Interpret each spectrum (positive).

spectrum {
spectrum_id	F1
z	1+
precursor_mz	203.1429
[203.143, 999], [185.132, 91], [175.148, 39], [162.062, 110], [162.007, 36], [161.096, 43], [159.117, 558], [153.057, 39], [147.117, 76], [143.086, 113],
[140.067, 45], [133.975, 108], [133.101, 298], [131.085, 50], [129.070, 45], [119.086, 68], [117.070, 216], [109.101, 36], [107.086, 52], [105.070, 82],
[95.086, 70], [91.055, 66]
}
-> Composition C14H19O+; not identified further. (p = 1.00). It comes off at 11.4 min.
Annotated peaks: 91.055 C7H7+; 95.086 C7H11+; 105.070 C8H9+ (C6H10O lost); 107.086 C8H11+ (C6H8O lost); 109.101 C8H13+ (C6H6O lost); 117.070 C9H9+ (C5H10O lost); 119.086 C9H11+ (C5H8O lost); 129.070 C10H9+ (C4H10O lost); 131.085 C10H11+ (C4H8O lost); 133.101 C10H13+ (C4H6O lost); 143.086 C11H11+ (C3H8O lost); 147.117 C11H15+ (C3H4O lost); 159.117 C12H15+ (C2H4O lost); 161.096 C11H13O+ (C3H6 lost); 175.148 C13H19+ (CO lost); 185.132 C14H17+ (H2O lost); 203.143 precursor

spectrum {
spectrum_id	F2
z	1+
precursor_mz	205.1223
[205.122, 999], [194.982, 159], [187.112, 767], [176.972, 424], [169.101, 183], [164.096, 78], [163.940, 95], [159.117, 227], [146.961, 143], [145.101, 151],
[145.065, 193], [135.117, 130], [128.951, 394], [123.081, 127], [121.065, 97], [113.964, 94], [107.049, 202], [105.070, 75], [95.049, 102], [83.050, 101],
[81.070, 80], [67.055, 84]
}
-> Composition C13H17O2+; not identified further. (p = 0.99). It comes off at 11.4 min.
Annotated peaks: 67.055 C5H7+; 81.070 C6H9+; 83.050 C5H7O+; 95.049 C6H7O+; 105.070 C8H9+; 107.049 C7H7O+ (C6H10O lost); 121.065 C8H9O+ (C5H8O lost); 123.081 C8H11O+ (C5H6O lost); 135.117 C10H15+ (C3H2O2 lost); 145.065 C10H9O+ (C3H8O lost); 145.101 C11H13+ (C2H4O2 lost); 159.117 C12H15+ (CH2O2 lost); 169.101 C13H13+ (2 H2O lost); 187.112 C13H15O+ (H2O lost); 205.122 precursor

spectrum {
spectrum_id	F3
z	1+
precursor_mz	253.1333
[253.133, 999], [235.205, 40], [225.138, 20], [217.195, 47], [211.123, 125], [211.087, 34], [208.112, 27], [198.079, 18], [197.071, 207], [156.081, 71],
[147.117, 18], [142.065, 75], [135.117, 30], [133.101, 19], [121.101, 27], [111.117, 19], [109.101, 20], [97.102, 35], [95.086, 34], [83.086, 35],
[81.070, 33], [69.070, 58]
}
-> Composition C16H17N2O+; not identified further. (p = 0.99). It comes off at 11.4 min.
Annotated peaks: 69.070 C5H9+; 81.070 C6H9+; 83.086 C6H11+; 95.086 C7H11+; 109.101 C8H13+; 121.101 C9H13+; 133.101 C10H13+; 142.065 C10H8N+; 156.081 C11H10N+ (C5H7NO lost); 197.071 C12H9N2O+ (C4H8 lost); 208.112 C15H14N+ (CH3NO lost); 211.087 C13H11N2O+ (C3H6 lost); 211.123 C14H15N2+ (C2H2O lost); 225.138 C15H17N2+ (CO lost); 253.133 precursor

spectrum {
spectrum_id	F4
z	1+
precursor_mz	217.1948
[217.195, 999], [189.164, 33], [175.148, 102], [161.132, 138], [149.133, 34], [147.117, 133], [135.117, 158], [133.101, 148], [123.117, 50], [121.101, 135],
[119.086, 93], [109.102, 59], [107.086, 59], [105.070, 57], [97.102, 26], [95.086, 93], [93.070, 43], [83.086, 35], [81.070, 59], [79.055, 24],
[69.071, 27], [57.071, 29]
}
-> Composition C16H25+; not identified further. (p = 1.00). It comes off at 11.4 min.
Annotated peaks: 57.071 C4H9+; 69.071 C5H9+; 79.055 C6H7+; 81.070 C6H9+; 83.086 C6H11+; 93.070 C7H9+; 95.086 C7H11+; 97.102 C7H13+; 105.070 C8H9+; 107.086 C8H11+; 109.102 C8H13+; 119.086 C9H11+ (C7H14 lost); 121.101 C9H13+ (C7H12 lost); 123.117 C9H15+ (C7H10 lost); 133.101 C10H13+ (C6H12 lost); 135.117 C10H15+ (C6H10 lost); 147.117 C11H15+ (C5H10 lost); 149.133 C11H17+ (C5H8 lost); 161.132 C12H17+ (C4H8 lost); 175.148 C13H19+ (C3H6 lost); 189.164 C14H21+ (C2H4 lost); 217.195 precursor

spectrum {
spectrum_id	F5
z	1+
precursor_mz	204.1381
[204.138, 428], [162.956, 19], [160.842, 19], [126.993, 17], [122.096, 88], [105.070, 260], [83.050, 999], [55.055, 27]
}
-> Composition C13H18NO+; not identified further. (p = 1.00). It comes off at 11.4 min.
Annotated peaks: 83.050 C5H7O+; 105.070 C8H9+ (C5H9NO lost); 122.096 C8H12N+ (C5H6O lost); 204.138 precursor

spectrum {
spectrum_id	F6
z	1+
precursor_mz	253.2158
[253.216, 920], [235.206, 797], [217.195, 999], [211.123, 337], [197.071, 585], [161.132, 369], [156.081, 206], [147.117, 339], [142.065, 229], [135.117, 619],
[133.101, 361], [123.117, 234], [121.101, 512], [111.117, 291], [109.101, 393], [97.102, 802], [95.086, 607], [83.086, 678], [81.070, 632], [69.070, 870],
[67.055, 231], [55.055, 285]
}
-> Composition C16H29O2+; not identified further. Likely class: Fatty Acyls. (p = 1.00). It comes off at 11.4 min.
Annotated peaks: 55.055 C4H7+; 67.055 C5H7+; 69.070 C5H9+; 81.070 C6H9+; 83.086 C6H11+; 95.086 C7H11+; 97.102 C7H13+; 109.101 C8H13+; 111.117 C8H15+; 121.101 C9H13+; 123.117 C9H15+; 133.101 C10H13+; 135.117 C10H15+; 217.195 C16H25+ (2 H2O lost); 235.206 C16H27O+ (H2O lost); 253.216 precursor

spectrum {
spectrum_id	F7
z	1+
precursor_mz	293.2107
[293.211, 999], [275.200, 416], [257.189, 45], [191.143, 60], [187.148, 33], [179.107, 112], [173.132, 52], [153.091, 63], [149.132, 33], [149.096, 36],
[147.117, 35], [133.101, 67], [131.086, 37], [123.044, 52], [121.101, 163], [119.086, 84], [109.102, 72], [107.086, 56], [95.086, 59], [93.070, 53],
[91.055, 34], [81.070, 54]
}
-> Composition C18H29O3+; not identified further. (p = 1.00). It comes off at 11.5 min.
Annotated peaks: 81.070 C6H9+; 91.055 C7H7+; 93.070 C7H9+; 95.086 C7H11+; 107.086 C8H11+; 109.102 C8H13+; 119.086 C9H11+; 121.101 C9H13+; 123.044 C7H7O2+; 131.086 C10H11+; 133.101 C10H13+; 147.117 C11H15+; 149.096 C10H13O+; 149.132 C11H17+; 153.091 C9H13O2+; 173.132 C13H17+; 179.107 C11H15O2+; 187.148 C14H19+; 191.143 C13H19O+; 275.200 C18H27O2+ (H2O lost); 293.211 precursor

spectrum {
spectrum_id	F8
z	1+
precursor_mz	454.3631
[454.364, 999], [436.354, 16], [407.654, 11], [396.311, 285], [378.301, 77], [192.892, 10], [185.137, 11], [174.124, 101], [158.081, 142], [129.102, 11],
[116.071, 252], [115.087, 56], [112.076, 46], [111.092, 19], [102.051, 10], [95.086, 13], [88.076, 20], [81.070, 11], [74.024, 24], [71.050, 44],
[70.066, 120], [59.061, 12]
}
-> Best ion formula, uncertain: C25H48N3O4+. (p = 0.72). It comes off at 11.7 min.
Annotated peaks: 59.061 C2H7N2+; 70.066 C4H8N+; 71.050 C4H7O+; 74.024 C2H4NO2+; 88.076 C4H10NO+; 95.086 C7H11+; 111.092 C6H11N2+; 112.076 C6H10NO+; 115.087 C5H11N2O+; 116.071 C5H10NO2+; 158.081 C7H12NO3+; 174.124 C7H16N3O2+; 378.301 C23H40NO3+ (C2H8N2O lost); 396.311 C23H42NO4+ (C2H6N2 lost); 436.354 C25H46N3O3+ (H2O lost); 454.364 precursor

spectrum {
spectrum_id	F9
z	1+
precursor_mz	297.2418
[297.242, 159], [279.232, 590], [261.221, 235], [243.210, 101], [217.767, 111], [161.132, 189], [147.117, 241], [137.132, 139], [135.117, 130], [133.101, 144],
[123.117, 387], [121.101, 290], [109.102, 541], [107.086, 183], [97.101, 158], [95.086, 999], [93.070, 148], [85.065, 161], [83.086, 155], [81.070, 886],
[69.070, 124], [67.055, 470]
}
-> Composition C18H33O3+; not identified further. (p = 1.00). It comes off at 11.9 min.
Annotated peaks: 67.055 C5H7+; 69.070 C5H9+; 81.070 C6H9+; 83.086 C6H11+; 85.065 C5H9O+; 93.070 C7H9+; 95.086 C7H11+; 97.101 C7H13+; 107.086 C8H11+; 109.102 C8H13+; 121.101 C9H13+; 123.117 C9H15+; 133.101 C10H13+; 135.117 C10H15+; 137.132 C10H17+; 147.117 C11H15+; 161.132 C12H17+; 243.210 C18H27+ (3 H2O lost); 279.232 C18H31O2+ (H2O lost); 297.242 precursor

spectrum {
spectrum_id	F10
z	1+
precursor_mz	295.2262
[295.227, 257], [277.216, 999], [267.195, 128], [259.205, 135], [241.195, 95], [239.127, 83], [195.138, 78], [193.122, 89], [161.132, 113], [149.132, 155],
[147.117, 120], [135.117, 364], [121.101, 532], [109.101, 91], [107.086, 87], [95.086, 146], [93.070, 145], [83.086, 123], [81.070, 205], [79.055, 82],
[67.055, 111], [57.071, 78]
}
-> Composition C18H31O3+; not identified further. (p = 1.00). It comes off at 11.9 min.
Annotated peaks: 57.071 C4H9+; 67.055 C5H7+; 79.055 C6H7+; 81.070 C6H9+; 83.086 C6H11+; 93.070 C7H9+; 95.086 C7H11+; 107.086 C8H11+; 109.101 C8H13+; 121.101 C9H13+; 135.117 C10H15+; 147.117 C11H15+; 149.132 C11H17+; 161.132 C12H17+; 193.122 C12H17O2+; 195.138 C12H19O2+; 277.216 C18H29O2+ (H2O lost); 295.227 precursor

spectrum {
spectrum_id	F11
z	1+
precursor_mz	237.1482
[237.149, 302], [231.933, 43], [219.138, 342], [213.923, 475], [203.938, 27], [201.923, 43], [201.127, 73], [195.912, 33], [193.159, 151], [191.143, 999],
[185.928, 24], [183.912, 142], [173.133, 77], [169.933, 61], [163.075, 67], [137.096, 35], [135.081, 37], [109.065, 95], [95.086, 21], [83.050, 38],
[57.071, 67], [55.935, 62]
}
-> Ion C14H21O3+, likely [M+H]+ of C14H20O3; structure open. (p = 0.90). It comes off at 11.9 min.
Annotated peaks: 57.071 C4H9+; 109.065 C7H9O+; 163.075 C10H11O2+ (C4H10O lost); 173.133 C13H17+ (CH2O2 + H2O lost); 191.143 C13H19O+ (CH2O2 lost); 193.159 C13H21O+ (CO2 lost); 201.127 C14H17O+ (2 H2O lost); 219.138 C14H19O2+ (H2O lost); 237.149 precursor

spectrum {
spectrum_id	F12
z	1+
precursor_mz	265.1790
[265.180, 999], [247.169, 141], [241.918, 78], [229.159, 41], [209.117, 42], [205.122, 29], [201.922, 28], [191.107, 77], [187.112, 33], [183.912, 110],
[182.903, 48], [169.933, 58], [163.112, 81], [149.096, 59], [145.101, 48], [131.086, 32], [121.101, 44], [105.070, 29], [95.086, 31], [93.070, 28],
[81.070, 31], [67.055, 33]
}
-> Composition C16H25O3+; not identified further. (p = 0.99). It comes off at 12.1 min.
Annotated peaks: 67.055 C5H7+; 81.070 C6H9+; 93.070 C7H9+; 95.086 C7H11+; 105.070 C8H9+; 121.101 C9H13+; 131.086 C10H11+; 145.101 C11H13+; 149.096 C10H13O+; 163.112 C11H15O+; 187.112 C13H15O+ (C3H10O2 lost); 191.107 C12H15O2+ (C4H10O lost); 205.122 C13H17O2+ (C3H8O lost); 209.117 C12H17O3+ (C4H8 lost); 229.159 C16H21O+ (2 H2O lost); 247.169 C16H23O2+ (H2O lost); 265.180 precursor
Possible structures for C16H24O3 [M+H]+ (probability): dinor-OPDA, CCC=CCC1C(=O)C=CC1CCCCCC(=O)O (21%); something else (79%)

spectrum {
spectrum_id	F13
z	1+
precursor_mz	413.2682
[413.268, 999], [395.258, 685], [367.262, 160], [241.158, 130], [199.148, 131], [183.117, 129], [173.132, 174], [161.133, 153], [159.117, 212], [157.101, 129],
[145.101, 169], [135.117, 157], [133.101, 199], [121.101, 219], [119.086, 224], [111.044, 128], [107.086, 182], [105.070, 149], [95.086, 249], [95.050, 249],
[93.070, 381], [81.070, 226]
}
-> Composition C26H37O4+; not identified further. (p = 0.99). It comes off at 12.2 min.
Annotated peaks: 81.070 C6H9+; 93.070 C7H9+; 95.050 C6H7O+; 95.086 C7H11+; 105.070 C8H9+; 107.086 C8H11+; 111.044 C6H7O2+; 119.086 C9H11+; 121.101 C9H13+; 133.101 C10H13+; 135.117 C10H15+; 145.101 C11H13+; 157.101 C12H13+; 159.117 C12H15+; 161.133 C12H17+; 173.132 C13H17+; 183.117 C14H15+; 395.258 C26H35O3+ (H2O lost); 413.268 precursor

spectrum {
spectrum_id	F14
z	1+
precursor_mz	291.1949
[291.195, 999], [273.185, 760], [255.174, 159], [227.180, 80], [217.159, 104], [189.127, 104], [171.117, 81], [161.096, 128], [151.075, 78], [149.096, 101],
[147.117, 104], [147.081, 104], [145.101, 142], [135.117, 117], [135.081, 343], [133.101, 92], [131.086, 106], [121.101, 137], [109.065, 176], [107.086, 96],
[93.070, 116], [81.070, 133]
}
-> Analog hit: FA 18:2;O3 | [M+H-2H2O]+ | delta -2.0157 | -H2. Ion formula C18H27O3+. The formula is firmer than the structure. It comes off at 12.2 min.
Annotated peaks: 81.070 C6H9+; 93.070 C7H9+; 107.086 C8H11+; 109.065 C7H9O+; 121.101 C9H13+; 131.086 C10H11+; 133.101 C10H13+; 135.081 C9H11O+; 135.117 C10H15+; 145.101 C11H13+; 147.081 C10H11O+; 147.117 C11H15+; 149.096 C10H13O+; 161.096 C11H13O+; 171.117 C13H15+; 227.180 C17H23+ (CH2O2 + H2O lost); 255.174 C18H23O+ (2 H2O lost); 273.185 C18H25O2+ (H2O lost); 291.195 precursor

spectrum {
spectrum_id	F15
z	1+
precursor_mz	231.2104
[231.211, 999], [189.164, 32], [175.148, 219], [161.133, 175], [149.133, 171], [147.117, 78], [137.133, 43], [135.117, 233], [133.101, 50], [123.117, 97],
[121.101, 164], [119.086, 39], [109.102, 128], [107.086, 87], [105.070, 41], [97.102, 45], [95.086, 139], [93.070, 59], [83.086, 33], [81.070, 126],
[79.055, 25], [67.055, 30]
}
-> Composition C17H27+; not identified further. (p = 1.00). It comes off at 12.2 min.
Annotated peaks: 67.055 C5H7+; 79.055 C6H7+; 81.070 C6H9+; 83.086 C6H11+; 93.070 C7H9+; 95.086 C7H11+; 97.102 C7H13+; 105.070 C8H9+; 107.086 C8H11+; 109.102 C8H13+; 119.086 C9H11+; 121.101 C9H13+; 123.117 C9H15+; 133.101 C10H13+ (C7H14 lost); 135.117 C10H15+ (C7H12 lost); 137.133 C10H17+ (C7H10 lost); 147.117 C11H15+ (C6H12 lost); 149.133 C11H17+ (C6H10 lost); 161.133 C12H17+ (C5H10 lost); 175.148 C13H19+ (C4H8 lost); 189.164 C14H21+ (C3H6 lost); 231.211 precursor

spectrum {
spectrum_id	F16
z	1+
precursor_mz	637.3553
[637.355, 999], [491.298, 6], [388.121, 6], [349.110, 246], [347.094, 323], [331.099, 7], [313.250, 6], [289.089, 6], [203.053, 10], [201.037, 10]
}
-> Ion C32H54NaO11+, likely [M+Na]+ of C32H54O11; structure open. Likely class: Prenol lipids. (p = 0.99). It comes off at 12.2 min.
Annotated peaks: 347.094 C12H20NaO10+; 349.110 C12H22NaO10+; 637.355 precursor
Possible structures for C32H54O11 [M+Na]+ (probability): C=CC(C)(CCC=C(C)CCC=C(C)CCC=C(C)CO)OC1OC(CO)C(OC2OC(C)C(O)C(O)C2O)C(O)C1O (24%); C=CC(C)(O)CCC=C(C)CCC=C(C)CC(C=C(C)C)OC1OC(COC2OC(C)C(O)C(O)C2O)C(O)C(O)C1O (3%); something else (73%)

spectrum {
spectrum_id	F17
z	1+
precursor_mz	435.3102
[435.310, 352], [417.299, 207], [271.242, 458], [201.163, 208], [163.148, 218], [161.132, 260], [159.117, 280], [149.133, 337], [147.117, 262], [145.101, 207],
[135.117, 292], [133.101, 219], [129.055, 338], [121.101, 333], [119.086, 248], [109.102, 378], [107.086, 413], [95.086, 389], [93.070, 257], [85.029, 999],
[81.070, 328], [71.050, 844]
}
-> Composition C26H43O5+; not identified further. (p = 0.98). It comes off at 12.2 min.
Annotated peaks: 71.050 C4H7O+; 81.070 C6H9+; 85.029 C4H5O2+; 93.070 C7H9+; 95.086 C7H11+; 107.086 C8H11+; 109.102 C8H13+; 119.086 C9H11+; 121.101 C9H13+; 129.055 C6H9O3+; 133.101 C10H13+; 135.117 C10H15+; 145.101 C11H13+; 147.117 C11H15+; 149.133 C11H17+; 159.117 C12H15+; 161.132 C12H17+; 163.148 C12H19+; 201.163 C15H21+; 271.242 C20H31+; 435.310 precursor

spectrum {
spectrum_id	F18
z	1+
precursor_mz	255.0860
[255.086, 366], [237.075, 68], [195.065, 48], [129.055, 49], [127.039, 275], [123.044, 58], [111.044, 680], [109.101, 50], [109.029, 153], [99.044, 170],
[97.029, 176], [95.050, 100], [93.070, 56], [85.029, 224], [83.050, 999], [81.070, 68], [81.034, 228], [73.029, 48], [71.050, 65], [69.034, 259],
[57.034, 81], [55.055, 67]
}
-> Composition C12H15O6+; not identified further. (p = 0.96). It comes off at 12.3 min.
Annotated peaks: 55.055 C4H7+; 57.034 C3H5O+; 69.034 C4H5O+; 71.050 C4H7O+; 73.029 C3H5O2+; 81.034 C5H5O+; 81.070 C6H9+; 83.050 C5H7O+; 85.029 C4H5O2+; 93.070 C7H9+; 95.050 C6H7O+; 97.029 C5H5O2+; 99.044 C5H7O2+; 109.029 C6H5O2+; 109.101 C8H13+; 111.044 C6H7O2+; 123.044 C7H7O2+; 127.039 C6H7O3+; 129.055 C6H9O3+; 195.065 C10H11O4+ (C2H4O2 lost); 237.075 C12H13O5+ (H2O lost); 255.086 precursor

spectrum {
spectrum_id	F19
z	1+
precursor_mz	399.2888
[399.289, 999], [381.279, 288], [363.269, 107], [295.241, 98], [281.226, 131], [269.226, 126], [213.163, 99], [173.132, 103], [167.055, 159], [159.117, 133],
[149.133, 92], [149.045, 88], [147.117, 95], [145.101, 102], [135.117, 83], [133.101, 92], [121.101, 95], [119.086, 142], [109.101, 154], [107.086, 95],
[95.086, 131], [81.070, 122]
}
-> Composition C26H39O3+; not identified further. (p = 1.00). It comes off at 12.3 min.
Annotated peaks: 81.070 C6H9+; 95.086 C7H11+; 107.086 C8H11+; 109.101 C8H13+; 119.086 C9H11+; 121.101 C9H13+; 133.101 C10H13+; 135.117 C10H15+; 145.101 C11H13+; 147.117 C11H15+; 149.133 C11H17+; 159.117 C12H15+; 173.132 C13H17+; 213.163 C16H21+; 269.226 C20H29+; 281.226 C21H29+; 363.269 C26H35O+ (2 H2O lost); 381.279 C26H37O2+ (H2O lost); 399.289 precursor

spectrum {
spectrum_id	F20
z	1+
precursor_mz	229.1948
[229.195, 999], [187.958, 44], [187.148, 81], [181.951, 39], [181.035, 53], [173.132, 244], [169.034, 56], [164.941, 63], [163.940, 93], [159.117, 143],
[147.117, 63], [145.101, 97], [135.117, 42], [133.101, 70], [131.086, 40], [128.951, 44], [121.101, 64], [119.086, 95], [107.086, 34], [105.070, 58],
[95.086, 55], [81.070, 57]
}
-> Composition C17H25+; not identified further. (p = 0.99). It comes off at 12.3 min.
Annotated peaks: 81.070 C6H9+; 95.086 C7H11+; 105.070 C8H9+; 107.086 C8H11+; 119.086 C9H11+; 121.101 C9H13+; 131.086 C10H11+ (C7H14 lost); 133.101 C10H13+ (C7H12 lost); 135.117 C10H15+ (C7H10 lost); 145.101 C11H13+ (C6H12 lost); 147.117 C11H15+ (C6H10 lost); 159.117 C12H15+ (C5H10 lost); 173.132 C13H17+ (C4H8 lost); 187.148 C14H19+ (C3H6 lost); 229.195 precursor

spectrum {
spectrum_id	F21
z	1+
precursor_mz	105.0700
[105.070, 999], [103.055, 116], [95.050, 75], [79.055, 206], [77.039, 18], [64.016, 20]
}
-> Composition C8H9+; not identified further. (p = 1.00). It comes off at 12.3 min.
Annotated peaks: 77.039 C6H5+ (C2H4 lost); 79.055 C6H7+ (C2H2 lost); 105.070 precursor

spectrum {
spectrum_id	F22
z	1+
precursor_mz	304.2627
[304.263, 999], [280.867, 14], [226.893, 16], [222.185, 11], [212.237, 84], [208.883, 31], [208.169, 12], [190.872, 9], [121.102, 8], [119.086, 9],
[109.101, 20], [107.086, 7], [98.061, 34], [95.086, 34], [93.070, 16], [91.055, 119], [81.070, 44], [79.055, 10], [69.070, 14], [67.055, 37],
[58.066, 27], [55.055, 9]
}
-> Composition C20H34NO+; not identified further. (p = 0.97). It comes off at 12.6 min.
Annotated peaks: 55.055 C4H7+; 58.066 C3H8N+; 67.055 C5H7+; 69.070 C5H9+; 79.055 C6H7+; 81.070 C6H9+; 91.055 C7H7+; 93.070 C7H9+; 95.086 C7H11+; 98.061 C5H8NO+; 107.086 C8H11+; 109.101 C8H13+; 119.086 C9H11+; 121.102 C9H13+; 208.169 C13H22NO+ (C7H12 lost); 212.237 C14H30N+ (C6H4O lost); 222.185 C14H24NO+ (C6H10 lost); 304.263 precursor

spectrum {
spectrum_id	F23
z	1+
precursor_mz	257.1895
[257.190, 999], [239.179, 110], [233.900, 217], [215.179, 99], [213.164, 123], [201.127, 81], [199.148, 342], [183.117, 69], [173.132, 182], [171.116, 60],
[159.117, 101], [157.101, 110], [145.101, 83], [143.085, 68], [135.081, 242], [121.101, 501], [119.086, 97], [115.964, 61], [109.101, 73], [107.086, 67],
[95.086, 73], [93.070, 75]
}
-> Composition C18H25O+; not identified further. Likely class: Prenol lipids. (p = 1.00). It comes off at 12.8 min.
Annotated peaks: 93.070 C7H9+; 95.086 C7H11+; 107.086 C8H11+; 109.101 C8H13+; 119.086 C9H11+; 121.101 C9H13+; 135.081 C9H11O+; 143.085 C11H11+; 145.101 C11H13+; 157.101 C12H13+; 159.117 C12H15+ (C6H10O lost); 171.116 C13H15+ (C5H10O lost); 173.132 C13H17+ (C5H8O lost); 183.117 C14H15+ (C4H10O lost); 199.148 C15H19+ (C3H6O lost); 201.127 C14H17O+ (C4H8 lost); 213.164 C16H21+ (C2H4O lost); 215.179 C16H23+ (C2H2O lost); 239.179 C18H23+ (H2O lost); 257.190 precursor

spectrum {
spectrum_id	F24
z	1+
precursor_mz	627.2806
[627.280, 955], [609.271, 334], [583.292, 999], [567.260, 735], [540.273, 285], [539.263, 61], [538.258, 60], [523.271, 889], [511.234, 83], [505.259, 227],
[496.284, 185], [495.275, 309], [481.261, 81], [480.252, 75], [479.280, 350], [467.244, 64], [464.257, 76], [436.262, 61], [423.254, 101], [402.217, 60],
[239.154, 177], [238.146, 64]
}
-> Ion C35H39N4O7+, likely [M+H]+ of C35H38N4O7; structure open. Likely class: Tetrapyrroles and derivatives. (p = 0.92). It comes off at 12.9 min.
Annotated peaks: 239.154 C16H19N2+; 402.217 C25H28N3O2+; 496.284 C31H36N4O2+•; 511.234 C30H31N4O4+; 567.260 C33H35N4O5+ (C2H4O2 lost); 583.292 C34H39N4O5+ (CO2 lost); 609.271 C35H37N4O6+ (H2O lost); 627.280 precursor

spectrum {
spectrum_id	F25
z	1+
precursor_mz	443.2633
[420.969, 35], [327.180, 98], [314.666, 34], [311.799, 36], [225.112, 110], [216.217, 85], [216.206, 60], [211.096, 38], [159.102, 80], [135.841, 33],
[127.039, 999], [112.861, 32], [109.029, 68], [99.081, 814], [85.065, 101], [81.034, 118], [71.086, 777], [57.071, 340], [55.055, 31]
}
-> Composition C23H39O8+; not identified further. (p = 0.98). It comes off at 12.9 min.
Annotated peaks: 57.071 C4H9+; 71.086 C5H11+; 81.034 C5H5O+; 85.065 C5H9O+; 99.081 C6H11O+; 109.029 C6H5O2+; 127.039 C6H7O3+; 159.102 C8H15O3+; 225.112 C12H17O4+

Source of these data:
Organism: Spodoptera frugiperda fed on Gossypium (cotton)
Mass spectrometer: Q Exactive
Preparation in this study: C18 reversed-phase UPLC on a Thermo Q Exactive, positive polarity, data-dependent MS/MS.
Material: larval faeces
Method: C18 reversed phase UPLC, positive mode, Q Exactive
Dataset: Massive Cotton pos gutcontent faeces
MassIVE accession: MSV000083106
